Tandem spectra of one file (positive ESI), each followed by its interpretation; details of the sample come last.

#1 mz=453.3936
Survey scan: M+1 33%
57.070 4 C4H9+
71.086 3 C5H11+
81.070 7 C6H9+
83.086 1 C6H11+
85.101 2 C6H13+
89.060 1
95.086 2 C7H11+
99.080 3 C6H11O+
109.101 3 C8H13+
127.112 4 C8H15O+
127.954 1
155.143 5 C10H19O+
183.174 5 C12H23O+
211.206 2 C14H27O+
228.965 3
290.078 1
323.195 1
453.394 100 precursor
-> Composition C28H53O4+; not identified further. Possibly formed in the source. Retention time: 11.1 min. Collision energy 23.

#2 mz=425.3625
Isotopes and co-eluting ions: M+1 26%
57.070 5 C4H9+
63.886 1
65.099 1
67.054 1 C5H7+
71.086 3 C5H11+
76.954 1
81.070 8 C6H9+
83.085 1 C6H11+
85.101 2 C6H13+
95.086 3 C7H11+
99.080 2 C6H11O+
100.002 1
104.011 1
109.101 1 C8H13+
119.064 1
127.112 5 C8H15O+
137.132 2 C10H17+
155.143 9 C10H19O+
183.174 3 C12H23O+
202.077 4
211.870 1
225.184 1 C14H25O2+
228.963 1
270.129 1
407.164 1
425.362 100 precursor
-> Composition C26H49O4+; not identified further. Possibly formed in the source. Retention time: 11.1 min. Collision energy 23.

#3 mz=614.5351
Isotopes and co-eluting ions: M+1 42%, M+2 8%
202.090 65
228.968 46
357.068 46
397.331 46 C24H45O4+
423.723 30
425.362 100 C26H49O4+ loss of C10H23NO2
453.394 79 C28H53O4+ loss of C8H19NO2
-> Ion formula probably C36H72NO6+. Retention time: 11.2 min. Collision energy 23.

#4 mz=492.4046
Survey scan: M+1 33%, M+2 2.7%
56.947 44
135.081 100 C9H11O+
169.806 44
209.118 53 C12H17O3+
325.180 63
-> Composition C30H54NO4+; not identified further. Retention time: 11.2 min. Collision energy 23.

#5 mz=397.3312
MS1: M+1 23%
57.070 7 C4H9+
67.054 1 C5H7+
71.086 3 C5H11+
79.054 1 C6H7+
81.070 9 C6H9+
83.086 1 C6H11+
85.101 2 C6H13+
95.086 3 C7H11+
99.081 3 C6H11O+
109.101 2 C8H13+
127.112 13 C8H15O+
137.132 2 C10H17+
155.143 12 C10H19O+
202.090 1
225.186 1 C14H25O2+ loss of C10H20O2
397.331 100 precursor
-> Composition C24H45O4+; not identified further. Likely class: Fatty Acyls. Possibly formed in the source. Retention time: 11.3 min. Collision energy 23.

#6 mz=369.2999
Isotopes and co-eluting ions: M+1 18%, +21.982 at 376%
57.070 13 C4H9+
67.054 1
71.085 1
81.070 7 C6H9+
95.086 1
99.080 3 C6H11O+
109.101 4 C8H13+
127.112 26 C8H15O+
145.122 1
155.143 1 C10H19O+
225.185 1 C14H25O2+ loss of C8H16O2
228.967 1
243.211 1
369.300 100 precursor
-> Composition C22H41O4+; not identified further. Retention time: 11.3 min. Collision energy 23.

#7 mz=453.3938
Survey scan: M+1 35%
57.070 5 C4H9+
71.085 2 C5H11+
71.922 1
74.905 1
81.070 8 C6H9+
83.086 1 C6H11+
84.077 1
85.101 3 C6H13+
94.930 1
95.085 3 C7H11+
99.080 2 C6H11O+
109.101 3 C8H13+
127.111 3 C8H15O+
133.094 1
155.143 5 C10H19O+
183.174 4 C12H23O+
211.205 2 C14H27O+
228.960 2
244.229 1
401.129 1
453.393 100 precursor
-> Composition C28H53O4+; not identified further. Possibly formed in the source. Retention time: 11.3 min. Collision energy 23.

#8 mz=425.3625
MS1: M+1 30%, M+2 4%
57.070 5 C4H9+
71.085 3 C5H11+
77.040 1
81.070 8 C6H9+
83.085 1 C6H11+
85.101 1 C6H13+
95.085 4 C7H11+
99.080 2 C6H11O+
109.101 2 C8H13+
127.112 5 C8H15O+
137.132 1 C10H17+
155.143 10 C10H19O+
174.810 1
183.174 3 C12H23O+
226.211 1
228.965 1
325.651 1
425.362 100 precursor
-> Composition C26H49O4+; not identified further. Possibly formed in the source. Retention time: 11.3 min. Collision energy 23.

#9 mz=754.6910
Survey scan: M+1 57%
83.867 22
102.128 100
221.231 21
348.908 26
509.455 38 C32H61O4+
537.487 42 C34H65O4+
565.519 37 C36H69O4+ loss of C10H23NO2
-> Composition C46H92NO6+; not identified further. Retention time: 11.3 min. Collision energy 23.

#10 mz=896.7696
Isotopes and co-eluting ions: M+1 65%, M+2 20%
95.085 1
245.226 1
261.220 1
263.237 5 C18H31O+
337.274 2
597.487 4 C39H65O4+
598.492 2
599.502 100 C39H67O4+
600.506 3
601.517 5
879.741 5 C57H99O6+ loss of NH3
-> Lipid: TG 54:6 (C57H98O6, [M+NH4]+). Sum composition; the individual chains are not resolved. Retention time: 11.4 min. Collision energy 23.

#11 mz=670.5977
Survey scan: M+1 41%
90.863 23
98.132 21
102.128 28
228.974 34
369.300 23 C22H41O4+
453.395 33 C28H53O4+
481.426 77 C30H57O4+ loss of C10H23NO2
498.032 28
509.457 100 C32H61O4+ loss of C8H19NO2
-> Composition C40H80NO6+; not identified further. Likely class: Glycerolipids. Retention time: 11.4 min. Collision energy 23.

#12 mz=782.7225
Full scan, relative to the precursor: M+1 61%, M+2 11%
102.128 37
120.006 10
140.872 11
184.074 13
202.078 80
227.198 14
228.971 23
402.400 12
472.072 11
481.426 17 C30H57O4+
495.443 38
497.729 10
509.456 100 C32H61O4+
523.472 77 C33H63O4+
537.488 76 C34H65O4+
551.504 24 C35H67O4+
565.519 31 C36H69O4+
593.551 15 C38H73O4+ loss of C10H23NO2
616.369 9
641.727 10
643.787 12
650.061 11
698.154 10
723.498 15
-> Composition C48H96NO6+; not identified further. Retention time: 11.4 min. Collision energy 23.

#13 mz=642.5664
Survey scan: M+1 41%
135.081 37 C9H11O+
191.107 100 C12H15O2+
251.750 33
337.784 32
425.361 54 C26H49O4+
453.394 99 C28H53O4+ loss of C10H23NO2
475.250 37
481.426 85 C30H57O4+ loss of C8H19NO2
514.453 32
-> Ion formula probably C38H76NO6+. Retention time: 11.4 min. Collision energy 23.

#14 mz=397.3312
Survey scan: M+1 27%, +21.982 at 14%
57.070 8 C4H9+
67.054 1 C5H7+
71.086 3 C5H11+
79.054 1 C6H7+
81.070 8 C6H9+
83.086 1 C6H11+
85.101 1 C6H13+
95.085 3 C7H11+
99.081 2 C6H11O+
109.101 2 C8H13+
127.112 13 C8H15O+
137.132 1 C10H17+
145.122 1 C8H17O2+
155.143 11 C10H19O+
225.185 1 C14H25O2+ loss of C10H20O2
253.216 1 C16H29O2+ loss of C8H16O2
397.331 100 precursor
-> Composition C24H45O4+; not identified further. Possibly formed in the source. Retention time: 11.5 min. Collision energy 23.

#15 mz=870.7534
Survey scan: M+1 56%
99.910 3
133.101 4 C10H13+
142.965 4
201.208 4
202.090 7
228.960 6
228.972 6
239.237 4
261.222 15 C18H29O+
299.835 5
313.273 6 C19H37O3+
317.247 7 C21H33O2+
335.260 4
407.090 4
453.165 5
523.472 11 C33H63O4+
549.488 7 C35H65O4+
571.467 8
573.487 82 C37H65O4+
575.503 91 C37H67O4+
597.487 100 C39H65O4+
598.487 8
599.503 12 C39H67O4+
625.517 7
853.727 6 C55H97O6+ loss of NH3
-> [M+NH4]+ of TG 52:5, C55H96O6 (rule-based lipid annotation). Retention time: 11.5 min. Collision energy 23.

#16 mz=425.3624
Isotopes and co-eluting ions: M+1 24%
57.070 5 C4H9+
67.054 1 C5H7+
67.073 1
71.086 3 C5H11+
81.070 7 C6H9+
83.086 1 C6H11+
85.101 2 C6H13+
95.085 3 C7H11+
99.081 2 C6H11O+
109.101 1 C8H13+
127.112 5 C8H15O+
137.132 1 C10H17+
143.074 1
155.143 12 C10H19O+
183.174 3 C12H23O+
228.965 2
425.362 100 precursor
-> Composition C26H49O4+; not identified further. Possibly formed in the source. Retention time: 11.5 min. Collision energy 23.

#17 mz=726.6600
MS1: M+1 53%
82.987 24
102.128 100
132.893 25
322.991 27
424.109 25
425.361 37
447.455 28 C31H59O+
509.457 34 C32H61O4+
537.487 56 C34H65O4+ loss of C10H23NO2
565.518 31 C36H69O4+ loss of C8H19NO2
622.436 26
-> Composition C44H88NO6+; not identified further. Retention time: 11.5 min. Collision energy 23.

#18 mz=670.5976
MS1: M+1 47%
96.064 29
97.060 39
102.128 96
143.028 43
228.971 50
230.114 35
397.333 35
425.361 38 C26H49O4+
453.396 46
481.425 96 C30H57O4+ loss of C10H23NO2
509.456 100 C32H61O4+ loss of C8H19NO2
515.976 41
538.494 37
557.119 37
614.991 34
-> Composition C40H80NO6+; not identified further. Retention time: 11.6 min. Collision energy 23.

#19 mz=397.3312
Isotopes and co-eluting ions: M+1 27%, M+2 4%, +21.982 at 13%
57.070 8 C4H9+
67.054 1 C5H7+
71.086 3 C5H11+
81.070 8 C6H9+
83.086 1 C6H11+
85.101 1 C6H13+
95.085 3 C7H11+
99.080 3 C6H11O+
100.132 1
109.101 1 C8H13+
127.112 12 C8H15O+
137.133 1 C10H17+
155.143 10 C10H19O+
202.090 1
225.185 1 C14H25O2+ loss of C10H20O2
253.216 1 C16H29O2+ loss of C8H16O2
397.331 100 precursor
-> Composition C24H45O4+; not identified further. Likely class: Fatty Acyls. Retention time: 11.6 min. Collision energy 23.

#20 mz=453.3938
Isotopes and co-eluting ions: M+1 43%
57.070 5 C4H9+
71.086 2 C5H11+
81.070 7 C6H9+
85.101 2 C6H13+
89.060 2
95.086 4 C7H11+
99.080 3 C6H11O+
109.101 2 C8H13+
127.112 4 C8H15O+
133.086 1
155.143 7 C10H19O+
183.174 5 C12H23O+
184.801 1
310.814 1
453.393 100 precursor
-> Composition C28H53O4+; not identified further. Possibly formed in the source. Retention time: 11.6 min. Collision energy 23.

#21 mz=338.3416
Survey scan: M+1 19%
71.081 1
95.086 1 C7H11+
97.101 2 C7H13+
111.117 1 C8H15+
192.145 1
202.078 8
250.112 1
268.717 1
303.305 6 C22H39+ loss of H2O + NH3
321.315 10 C22H41O+ loss of NH3
338.342 100 precursor
-> Composition C22H44NO+; not identified further. Retention time: 11.7 min. Collision energy 23.

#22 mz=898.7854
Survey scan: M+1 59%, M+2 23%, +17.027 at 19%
95.086 1
109.101 1
202.078 2
245.227 1
261.221 1
263.237 4
265.253 2
337.275 2
339.290 2
599.503 59 C39H67O4+
600.506 6
601.518 100 C39H69O4+
602.521 5
603.534 3
863.749 1
881.758 4 C57H101O6+ loss of NH3
-> [M+NH4]+ of TG 54:5, C57H100O6 (rule-based lipid annotation). Sum composition; the individual chains are not resolved. Retention time: 11.7 min. Collision energy 23.

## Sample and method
Source: Homo sapiens
MS platform: Thermo Orbitrap Exploris 240
Material: cultured fibroblast cells
Strain: HFF-hTERT fibroblasts
Treatment: HCMV infection (TB40/E-GFP)
Time: 24 hours post infection
Project: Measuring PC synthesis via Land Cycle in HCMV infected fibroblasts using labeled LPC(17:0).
